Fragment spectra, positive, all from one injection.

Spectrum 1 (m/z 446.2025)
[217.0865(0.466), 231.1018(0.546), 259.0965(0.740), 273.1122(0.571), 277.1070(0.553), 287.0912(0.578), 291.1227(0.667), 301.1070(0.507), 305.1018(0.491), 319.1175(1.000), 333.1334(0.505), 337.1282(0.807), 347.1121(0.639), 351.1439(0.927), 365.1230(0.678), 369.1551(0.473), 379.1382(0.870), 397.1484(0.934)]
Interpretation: Likely formula C20H28O10 ([M+NH4]+, ion C20H32NO10+). It comes off at 7.1 min.
Peak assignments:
- m/z 379.1382 C19H23O8+ loss of CH9NO2
- m/z 369.1551 C18H25O8+ loss of C2H7NO2
- m/z 365.1230 C18H21O8+ loss of C2H11NO2
- m/z 351.1439 C18H23O7+ loss of C2H9NO3
- m/z 347.1121 C18H19O7+ loss of C2H13NO3
- m/z 337.1282 C17H21O7+ loss of C3H11NO3
- m/z 333.1334 C18H21O6+ loss of C2H11NO4
- m/z 319.1175 C17H19O6+ loss of C3H13NO4
- m/z 301.1070 C17H17O5+ loss of C3H15NO5
- m/z 231.1018 C14H15O3+
- m/z 217.0865 C13H13O3+

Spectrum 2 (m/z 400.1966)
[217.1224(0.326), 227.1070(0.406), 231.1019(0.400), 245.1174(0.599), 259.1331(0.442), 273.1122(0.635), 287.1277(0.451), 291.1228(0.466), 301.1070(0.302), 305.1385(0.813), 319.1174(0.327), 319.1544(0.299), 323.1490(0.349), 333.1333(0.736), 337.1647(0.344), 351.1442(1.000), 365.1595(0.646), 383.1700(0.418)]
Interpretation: Likely formula C19H26O8 ([M+NH4]+, ion C19H30NO8+). It comes off at 7.1 min.
Peak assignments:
- m/z 383.1700 C19H27O8+ loss of NH3
- m/z 365.1595 C19H25O7+ loss of H2O + NH3
- m/z 351.1442 C18H23O7+ loss of CH7NO
- m/z 337.1647 C18H25O6+ loss of CH5NO2
- m/z 333.1333 C18H21O6+ loss of CH9NO2
- m/z 323.1490 C17H23O6+ loss of C2H7NO2
- m/z 319.1544 C18H23O5+ loss of CH7NO3
- m/z 319.1174 C17H19O6+ loss of C2H11NO2
- m/z 305.1385 C17H21O5+ loss of C2H9NO3
- m/z 301.1070 C17H17O5+ loss of C2H13NO3
- m/z 291.1228 C16H19O5+ loss of C3H11NO3
- m/z 287.1277 C17H19O4+ loss of C2H11NO4
- m/z 273.1122 C16H17O4+ loss of C3H13NO4
- m/z 259.1331 C16H19O3+ loss of C3H11NO5
- m/z 217.1224 C14H17O2+ loss of C5H13NO6

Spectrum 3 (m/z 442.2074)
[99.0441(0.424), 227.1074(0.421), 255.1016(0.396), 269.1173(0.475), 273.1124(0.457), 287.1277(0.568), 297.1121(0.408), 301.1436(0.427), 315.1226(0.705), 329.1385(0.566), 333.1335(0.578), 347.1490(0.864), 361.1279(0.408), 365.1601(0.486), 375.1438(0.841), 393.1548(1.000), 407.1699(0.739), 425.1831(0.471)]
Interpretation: Likely formula C21H28O9 ([M+NH4]+, ion C21H32NO9+). It comes off at 7.1 min.
Peak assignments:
- m/z 407.1699 C21H27O8+ loss of H2O + NH3
- m/z 393.1548 C20H25O8+ loss of CH7NO
- m/z 375.1438 C20H23O7+ loss of CH9NO2
- m/z 365.1601 C19H25O7+ loss of C2H7NO2
- m/z 361.1279 C19H21O7+ loss of C2H11NO2
- m/z 347.1490 C19H23O6+ loss of C2H9NO3
- m/z 333.1335 C18H21O6+ loss of C3H11NO3
- m/z 329.1385 C19H21O5+ loss of C2H11NO4
- m/z 315.1226 C18H19O5+ loss of C3H13NO4
- m/z 301.1436 C18H21O4+ loss of C3H11NO5
- m/z 297.1121 C18H17O4+ loss of C3H15NO5
- m/z 227.1074 C15H15O2+
- m/z 99.0441 C5H7O2+

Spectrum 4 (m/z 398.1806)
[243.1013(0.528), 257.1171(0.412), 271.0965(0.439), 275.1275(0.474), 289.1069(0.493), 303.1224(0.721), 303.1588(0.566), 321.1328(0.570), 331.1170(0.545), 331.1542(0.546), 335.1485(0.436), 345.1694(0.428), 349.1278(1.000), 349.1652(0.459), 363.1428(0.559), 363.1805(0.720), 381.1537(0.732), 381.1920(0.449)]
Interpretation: Likely formula C19H24O8 ([M+NH4]+, ion C19H28NO8+). It comes off at 7.1 min.
Peak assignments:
- m/z 381.1537 C19H25O8+ loss of NH3
- m/z 349.1278 C18H21O7+ loss of CH7NO
- m/z 335.1485 C18H23O6+ loss of CH5NO2
- m/z 331.1170 C18H19O6+ loss of CH9NO2
- m/z 321.1328 C17H21O6+ loss of C2H7NO2
- m/z 303.1588 C18H23O4+ loss of CH5NO4
- m/z 303.1224 C17H19O5+ loss of C2H9NO3
- m/z 289.1069 C16H17O5+ loss of C3H11NO3
- m/z 275.1275 C16H19O4+ loss of C3H9NO4
- m/z 271.0965 C16H15O4+ loss of C3H13NO4
- m/z 257.1171 C16H17O3+ loss of C3H11NO5

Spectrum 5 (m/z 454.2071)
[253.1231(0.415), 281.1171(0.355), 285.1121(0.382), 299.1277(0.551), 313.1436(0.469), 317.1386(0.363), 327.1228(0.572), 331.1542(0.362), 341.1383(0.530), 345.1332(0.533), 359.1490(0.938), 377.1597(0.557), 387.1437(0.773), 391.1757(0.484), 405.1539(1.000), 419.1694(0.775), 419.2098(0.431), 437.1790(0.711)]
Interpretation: Composition C22H32NO9+; not identified further. It comes off at 7.1 min.
Peak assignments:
- m/z 419.1694 C22H27O8+ loss of H2O + NH3
- m/z 405.1539 C21H25O8+ loss of CH7NO
- m/z 391.1757 C21H27O7+ loss of CH5NO2
- m/z 387.1437 C21H23O7+ loss of CH9NO2
- m/z 377.1597 C20H25O7+ loss of C2H7NO2
- m/z 359.1490 C20H23O6+ loss of C2H9NO3
- m/z 345.1332 C19H21O6+ loss of C3H11NO3
- m/z 341.1383 C20H21O5+ loss of C2H11NO4
- m/z 331.1542 C19H23O5+ loss of C3H9NO4
- m/z 327.1228 C19H19O5+ loss of C3H13NO4
- m/z 317.1386 C18H21O5+ loss of C4H11NO4
- m/z 313.1436 C19H21O4+ loss of C3H11NO5

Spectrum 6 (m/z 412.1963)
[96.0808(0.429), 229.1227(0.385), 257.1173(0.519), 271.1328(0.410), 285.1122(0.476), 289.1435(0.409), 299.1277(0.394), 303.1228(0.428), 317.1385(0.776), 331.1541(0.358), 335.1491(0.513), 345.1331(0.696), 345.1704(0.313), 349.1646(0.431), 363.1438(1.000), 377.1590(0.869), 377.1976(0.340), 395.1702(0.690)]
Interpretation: Composition C20H30NO8+; not identified further. It comes off at 7.1 min.
Peak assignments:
- m/z 395.1702 C20H27O8+ loss of NH3
- m/z 377.1590 C20H25O7+ loss of H2O + NH3
- m/z 363.1438 C19H23O7+ loss of CH7NO
- m/z 349.1646 C19H25O6+ loss of CH5NO2
- m/z 345.1331 C19H21O6+ loss of CH9NO2
- m/z 335.1491 C18H23O6+ loss of C2H7NO2
- m/z 331.1541 C19H23O5+ loss of CH7NO3
- m/z 317.1385 C18H21O5+ loss of C2H9NO3
- m/z 303.1228 C17H19O5+ loss of C3H11NO3
- m/z 299.1277 C18H19O4+ loss of C2H11NO4
- m/z 289.1435 C17H21O4+ loss of C3H9NO4
- m/z 285.1122 C17H17O4+ loss of C3H13NO4
- m/z 271.1328 C17H19O3+ loss of C3H11NO5
- m/z 229.1227 C15H17O2+ loss of C5H13NO6

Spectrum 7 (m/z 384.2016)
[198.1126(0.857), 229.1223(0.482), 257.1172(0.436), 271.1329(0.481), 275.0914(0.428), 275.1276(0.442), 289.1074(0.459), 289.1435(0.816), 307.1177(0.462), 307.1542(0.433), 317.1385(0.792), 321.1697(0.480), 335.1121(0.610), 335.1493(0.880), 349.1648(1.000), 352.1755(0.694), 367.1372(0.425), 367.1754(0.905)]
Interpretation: Composition C19H30NO7+; not identified further. It comes off at 7.1 min.
Peak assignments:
- m/z 367.1754 C19H27O7+ loss of NH3
- m/z 352.1755 C18H26NO6+ loss of CH4O
- m/z 349.1648 C19H25O6+ loss of H2O + NH3
- m/z 335.1493 C18H23O6+ loss of CH7NO
- m/z 321.1697 C18H25O5+ loss of CH5NO2
- m/z 317.1385 C18H21O5+ loss of CH9NO2
- m/z 307.1542 C17H23O5+ loss of C2H7NO2
- m/z 307.1177 C16H19O6+ loss of C3H11NO
- m/z 289.1435 C17H21O4+ loss of C2H9NO3
- m/z 289.1074 C16H17O5+ loss of C3H13NO2
- m/z 275.1276 C16H19O4+ loss of C3H11NO3
- m/z 271.1329 C17H19O3+ loss of C2H11NO4
- m/z 257.1172 C16H17O3+ loss of C3H13NO4
- m/z 198.1126 C10H16NO3+ loss of C9H14O4

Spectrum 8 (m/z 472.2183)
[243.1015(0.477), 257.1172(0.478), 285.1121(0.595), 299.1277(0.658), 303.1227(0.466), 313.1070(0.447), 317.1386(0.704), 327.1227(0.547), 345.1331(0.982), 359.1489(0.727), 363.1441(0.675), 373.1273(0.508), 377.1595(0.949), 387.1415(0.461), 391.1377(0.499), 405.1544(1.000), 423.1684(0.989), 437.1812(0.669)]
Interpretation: Likely formula C22H30O10 ([M+NH4]+, ion C22H34NO10+). It comes off at 7.1 min.
Peak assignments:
- m/z 437.1812 C22H29O9+ loss of H2O + NH3
- m/z 405.1544 C21H25O8+ loss of CH9NO2
- m/z 377.1595 C20H25O7+ loss of C2H9NO3
- m/z 363.1441 C19H23O7+ loss of C3H11NO3
- m/z 359.1489 C20H23O6+ loss of C2H11NO4
- m/z 345.1331 C19H21O6+ loss of C3H13NO4
- m/z 327.1227 C19H19O5+ loss of C3H15NO5
- m/z 257.1172 C16H17O3+
- m/z 243.1015 C15H15O3+

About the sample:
Source given for the study: Ocean Environmental Samples
Instrument: Q Exactive
Sample: method: Q Exactive
Project: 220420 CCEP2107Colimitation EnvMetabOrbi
